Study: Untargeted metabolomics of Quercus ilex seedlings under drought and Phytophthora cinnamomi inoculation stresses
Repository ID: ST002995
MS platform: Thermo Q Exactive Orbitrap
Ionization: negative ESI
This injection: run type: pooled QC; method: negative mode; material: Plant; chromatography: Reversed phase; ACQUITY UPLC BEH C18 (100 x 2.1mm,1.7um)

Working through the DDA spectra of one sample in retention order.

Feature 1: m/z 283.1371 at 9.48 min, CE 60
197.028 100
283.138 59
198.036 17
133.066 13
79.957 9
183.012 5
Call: C15H23O3S-; most likely C15H24O3S as [M-H]-. No structure assigned. Likely class: Benzene and substituted derivatives.
Ranked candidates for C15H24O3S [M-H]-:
- CCCCCCC(C)(C)c1ccc(S(=O)(=O)O)cc1 (in silico): 0.17
- none of these: 0.83

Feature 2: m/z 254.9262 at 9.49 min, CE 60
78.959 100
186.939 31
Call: No confident match or formula.

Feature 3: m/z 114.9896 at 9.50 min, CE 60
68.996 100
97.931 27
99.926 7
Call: No confident match or formula.

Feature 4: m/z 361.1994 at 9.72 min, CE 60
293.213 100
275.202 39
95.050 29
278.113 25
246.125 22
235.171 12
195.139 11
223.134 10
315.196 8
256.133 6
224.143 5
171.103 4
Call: The ion is C19H30NaO5-. Another ion of the same compound would help confirm this.

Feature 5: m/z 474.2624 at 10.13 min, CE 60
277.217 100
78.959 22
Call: [M-H]- of LPE 18:3, C23H42NO7P (rule-based lipid annotation). The chain is known only by its carbons and double bonds.

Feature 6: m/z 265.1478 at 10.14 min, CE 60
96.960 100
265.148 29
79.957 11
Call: [M-H]- of C12H26O4S: Dodecyl sulfate, CCCCCCCCCCCCOS(=O)(=O)O, or an isomer much like it. Likely class: Organic sulfuric acids and derivatives.
Ranked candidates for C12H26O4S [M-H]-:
- Dodecyl sulfate, CCCCCCCCCCCCOS(=O)(=O)O: 0.91
- none of these: 0.09

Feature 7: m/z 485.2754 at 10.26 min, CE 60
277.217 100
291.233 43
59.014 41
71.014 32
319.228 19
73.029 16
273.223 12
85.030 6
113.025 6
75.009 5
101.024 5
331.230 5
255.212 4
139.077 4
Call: Peaks explained: 319.228 C20H31O3-, 291.233 C19H31O2-, 277.217 C18H29O2-, 73.029 C3H5O2-, 71.014 C3H3O2-, 59.014 C2H3O2-. The ion is C25H41O9-.

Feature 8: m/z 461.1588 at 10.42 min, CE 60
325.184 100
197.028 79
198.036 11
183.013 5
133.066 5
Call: Not annotated.

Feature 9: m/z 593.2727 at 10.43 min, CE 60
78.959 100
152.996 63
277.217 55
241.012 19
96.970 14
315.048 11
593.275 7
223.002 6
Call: Lipid: LPI 18:3 (C27H47O12P, [M-H]-).

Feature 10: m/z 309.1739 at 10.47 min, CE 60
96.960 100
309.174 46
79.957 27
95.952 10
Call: The ion is C14H29O5S-. Likely class: Organic sulfuric acids and derivatives.

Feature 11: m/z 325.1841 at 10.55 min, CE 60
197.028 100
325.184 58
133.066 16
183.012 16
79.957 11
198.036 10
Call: The ion is C18H29O3S-. Likely class: Benzene and substituted derivatives.

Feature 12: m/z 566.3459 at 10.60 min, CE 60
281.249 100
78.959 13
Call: [M+HCOO]- of LPC 18:1, C26H52NO7P.

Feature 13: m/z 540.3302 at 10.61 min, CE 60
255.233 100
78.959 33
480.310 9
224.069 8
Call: Fragments are those of a lysophosphatidylcholine. Mass fits LPC 16:0, C24H50NO7P, as [M+HCOO]-. Branching and the place of the chain on the backbone are not determined.

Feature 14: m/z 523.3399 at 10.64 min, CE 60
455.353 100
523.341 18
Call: The ion is C31H48NaO5-. Another ion of the same compound would help confirm this.

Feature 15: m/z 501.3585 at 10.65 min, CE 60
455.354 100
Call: The ion is C31H49O5-. Likely class: Prenol lipids.

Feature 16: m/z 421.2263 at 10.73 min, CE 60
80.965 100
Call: C20H37O7S-; most likely C20H38O7S as [M-H]-. No structure assigned. Likely class: Fatty Acyls.
Ranked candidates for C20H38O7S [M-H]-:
- Docusate, CCCCC(CC)COC(=O)CC(C(=O)OCC(CC)CCCC)S(=O)(=O)O: 0.30
- 1,4-dioctoxy-1,4-dioxobutane-2-sulfonic acid, CCCCCCCCOC(=O)CC(C(=O)OCCCCCCCC)S(=O)(=O)O: 0.13
- CC(COC(=O)CC(C(=O)OCC(C)CC(C)(C)C)S(=O)(=O)O)CC(C)(C)C: 0.09
- CCCC(C)C(CC)OC(=O)CC(C(=O)OC(CC)C(C)CCC)S(=O)(=O)O: 0.08
- 1,4-bis(3,4-dimethylhexoxy)-1,4-dioxobutane-2-sulfonic acid, CCC(C)C(C)CCOC(=O)CC(C(=O)OCCC(C)C(C)CC)S(=O)(=O)O: 0.04
- none of these: 0.36

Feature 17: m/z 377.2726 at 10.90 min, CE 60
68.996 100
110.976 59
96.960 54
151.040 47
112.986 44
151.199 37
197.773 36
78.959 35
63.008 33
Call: No confident match or formula.

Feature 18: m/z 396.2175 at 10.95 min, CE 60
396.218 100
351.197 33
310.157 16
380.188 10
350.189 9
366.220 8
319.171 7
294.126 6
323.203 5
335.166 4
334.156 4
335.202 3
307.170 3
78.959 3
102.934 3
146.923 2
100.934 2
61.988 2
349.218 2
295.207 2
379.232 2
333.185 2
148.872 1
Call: C24H30NO4-; most likely C24H31NO4 as [M-H]-. No structure assigned.

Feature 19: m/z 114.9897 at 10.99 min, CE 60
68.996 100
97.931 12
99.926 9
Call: No annotation.

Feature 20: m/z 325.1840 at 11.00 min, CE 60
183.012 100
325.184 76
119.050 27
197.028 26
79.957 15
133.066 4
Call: Fragments: 197.028 C9H9O3S-, 183.012 C8H7O3S-, 119.050 C8H7O-. The ion is C18H29O3S-. Likely class: Benzene and substituted derivatives.

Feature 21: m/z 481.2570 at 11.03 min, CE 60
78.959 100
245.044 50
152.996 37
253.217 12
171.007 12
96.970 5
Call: Main product ions: 253.217 C16H29O2-, 245.044 C6H14O8P-, 171.007 C3H8O6P-, 152.996 C3H6O5P-, 96.970 H2O4P-, 78.959 O3P-. [M-H]- of LPG 16:1, C22H43O9P (rule-based lipid annotation). The chain is known only by its carbons and double bonds.

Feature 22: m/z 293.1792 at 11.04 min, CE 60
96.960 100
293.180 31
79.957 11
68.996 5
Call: C14H29O4S-; most likely C14H30O4S as [M-H]-. No structure assigned. Likely class: Organic sulfuric acids and derivatives.
Ranked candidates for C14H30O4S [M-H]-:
- Myristyl sulfate, CCCCCCCCCCCCCCOS(=O)(=O)O: 0.30
- sodium-tetradecyl-sulfate, CCCCC(CC)CCC(CC(C)C)OS(=O)(=O)O: 0.14
- none of these: 0.56
